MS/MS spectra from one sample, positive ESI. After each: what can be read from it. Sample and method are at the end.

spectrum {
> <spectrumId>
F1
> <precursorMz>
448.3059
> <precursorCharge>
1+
  107.085:22 = C8H11+
  120.080:23 = C8H10N+
  147.117:27 = C11H15+
  157.097:20
  158.082:32
  159.116:29 = C12H15+
  166.086:22 = C9H12NO2+
  183.114:20
  199.145:48
  209.133:34 = C16H17+
  211.146:36 = C16H19+
  213.163:38 = C16H21+
  214.165:24
  227.142:48 = C16H19O+
  227.178:25 = C17H23+
  229.158:20 = C16H21O+
  241.197:21
  319.240:49 = C24H31+
  321.263:24 = C17H37O5+
  337.253:100 = C24H33O+
  339.260:21
  412.283:99 = C26H38NO3+
}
Composition C26H42NO5+; not identified further. It comes off at 384 s.

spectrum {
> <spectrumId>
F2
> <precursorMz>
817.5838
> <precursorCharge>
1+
  247.169:5 = C16H23O2+
  337.252:9 = C24H33O+
  355.264:100 = C24H35O2+
  356.266:23
  373.275:92 = C24H37O3+
  374.277:23
}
Composition C48H81O10+; not identified further. It comes off at 386 s.
Possible structures for C24H40O5 [2M+H]+ (probability): cholic acid, CC(CCC(=O)O)C1CCC2C3C(O)CC4CC(O)CCC4(C)C3CC(O)C12C (0.30); none of these (0.70)

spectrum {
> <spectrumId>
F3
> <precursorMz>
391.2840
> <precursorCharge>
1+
  105.070:18 = C8H9+
  107.085:15 = C8H11+
  119.085:22 = C9H11+
  133.100:31 = C10H13+
  135.116:15 = C10H15+
  145.101:27 = C11H13+
  147.116:47 = C11H15+
  159.116:29 = C12H15+
  161.132:67 = C12H17+
  173.132:19 = C13H17+
  175.148:28 = C13H19+
  185.132:14 = C14H17+
  199.148:19 = C15H19+
  207.137:22 = C13H19O2+
  211.148:17 = C16H19+
  213.163:28 = C16H21+
  247.169:24 = C16H23O2+
  261.184:15 = C17H25O2+
  319.242:15 = C24H31+
  337.252:34 = C24H33O+
  355.263:100 = C24H35O2+
  356.265:21
}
Level 2: cholic acid | C24H40O5 | [M+H-H2O]+ | CC(CCC(=O)O)C1CCC2C3C(O)CC4CC(O)CCC4(C)C3CC(O)C12C. It comes off at 386 s.

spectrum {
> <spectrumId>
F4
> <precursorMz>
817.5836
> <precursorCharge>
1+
  247.169:5 = C16H23O2+
  337.252:10 = C24H33O+
  355.264:100 = C24H35O2+
  356.266:23
  373.274:97 = C24H37O3+
  374.277:21
}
Composition C48H81O10+; not identified further. It comes off at 387 s.
Possible structures for C24H40O5 [2M+H]+ (probability): cholic acid, CC(CCC(=O)O)C1CCC2C3C(O)CC4CC(O)CCC4(C)C3CC(O)C12C (0.30); none of these (0.70)

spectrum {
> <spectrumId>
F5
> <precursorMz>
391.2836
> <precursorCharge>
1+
  105.069:24 = C8H9+
  107.085:16 = C8H11+
  119.085:32 = C9H11+
  121.101:17 = C9H13+
  131.085:16 = C10H11+
  133.101:33 = C10H13+
  135.117:15 = C10H15+
  145.100:32 = C11H13+
  147.116:51 = C11H15+
  159.116:34 = C12H15+
  161.132:76 = C12H17+
  173.132:19 = C13H17+
  175.148:24 = C13H19+
  199.147:26 = C15H19+
  207.138:21 = C13H19O2+
  211.147:22 = C16H19+
  213.163:29 = C16H21+
  229.158:16 = C16H21O+
  247.169:23 = C16H23O2+
  337.252:39 = C24H33O+
  355.263:100 = C24H35O2+
  356.265:19
}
C24H40O5, seen as [M+H-H2O]+. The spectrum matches cholic acid, CC(CCC(=O)O)C1CCC2C3C(O)CC4CC(O)CCC4(C)C3CC(O)C12C (MSI level 2). No standard was run, so an isomer is possible. It comes off at 388 s.

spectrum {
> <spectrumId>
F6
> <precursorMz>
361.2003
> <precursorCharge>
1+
  131.084:21
  133.099:22
  159.082:26
  175.110:16
  177.089:55
  187.073:19
  194.116:19
  201.089:19
  205.085:100 = C12H13O3+
  213.091:25 = C14H13O2+
  222.110:29
  223.097:49 = C12H15O4+
  227.105:17 = C15H15O2+
  239.106:26
  247.097:33 = C14H15O4+
  261.112:23 = C15H17O4+
  269.118:24
  283.131:18 = C18H19O3+
  287.126:33 = C17H19O4+
  301.141:18 = C18H21O4+
  325.178:24 = C21H25O3+
  343.186:39
}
Composition C21H29O5+; not identified further. It comes off at 399 s.

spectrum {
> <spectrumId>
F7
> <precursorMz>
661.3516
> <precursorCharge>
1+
  140.017:11 = C6H6NOS+
  182.026:38 = C8H8NO2S+
  208.042:38 = C10H10NO2S+
  209.132:11
  213.164:9 = C16H21+
  223.146:7
  225.069:26
  227.142:9 = C16H19O+
  227.178:10 = C17H23+
  254.048:12 = C11H12NO4S+
  255.171:6 = C13H23N2O3+
  271.074:100
  272.075:7
  293.225:7
  295.206:8
  319.242:27
  337.253:77
  338.253:27
  589.308:7 = C35H45N2O4S+
  607.319:39 = C35H47N2O5S+
  608.323:19
  625.331:7 = C35H49N2O6S+
}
C35H53N2O8S+; most likely C35H52N2O8S as [M+H]+. No structure assigned. It comes off at 401 s.
Possible structures for C35H52N2O8S [M+H]+ (probability): CC(=O)Nc1ccc(O)c(SCC(NC(=O)CCC(C)C2CCC3C4C(O)CC5CC(O)CCC5(C)C4CC(O)C23C)C(=O)O)c1 (in silico) (0.22); none of these (0.78)

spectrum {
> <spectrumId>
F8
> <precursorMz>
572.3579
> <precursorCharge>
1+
  136.075:42 = C8H10NO+ tyrosine immonium
  165.054:39 = C9H9O3+
  182.081:100 = C9H12NO3+
  183.084:11
  185.132:8 = C14H17+
  199.147:9 = C15H19+
  209.131:28 = C16H17+
  211.147:10 = C16H19+
  213.163:18 = C16H21+
  225.163:9 = C17H21+
  227.142:25 = C16H19O+
  227.178:10 = C17H23+
  264.121:19 = C14H18NO4+
  295.204:10 = C21H27O+
  295.239:9
  319.241:36 = C24H31+
  320.243:9
  337.252:84 = C24H33O+
  338.255:24
  518.326:57 = C33H44NO4+
  519.329:30 = C30H47O7+
  536.333:7 = C33H46NO5+
}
[M+H]+ of Tyr-CA (C33H49NO7); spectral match. CC(CCC(=O)NC(Cc1ccc(O)cc1)C(=O)O)C1CCC2C3C(O)CC4CC(O)CCC4(C)C3CC(O)C12C. It comes off at 409 s.

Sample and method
Organisms in the study include: Homo sapiens, Rattus norvegicus
Instrument: maXis
Preparation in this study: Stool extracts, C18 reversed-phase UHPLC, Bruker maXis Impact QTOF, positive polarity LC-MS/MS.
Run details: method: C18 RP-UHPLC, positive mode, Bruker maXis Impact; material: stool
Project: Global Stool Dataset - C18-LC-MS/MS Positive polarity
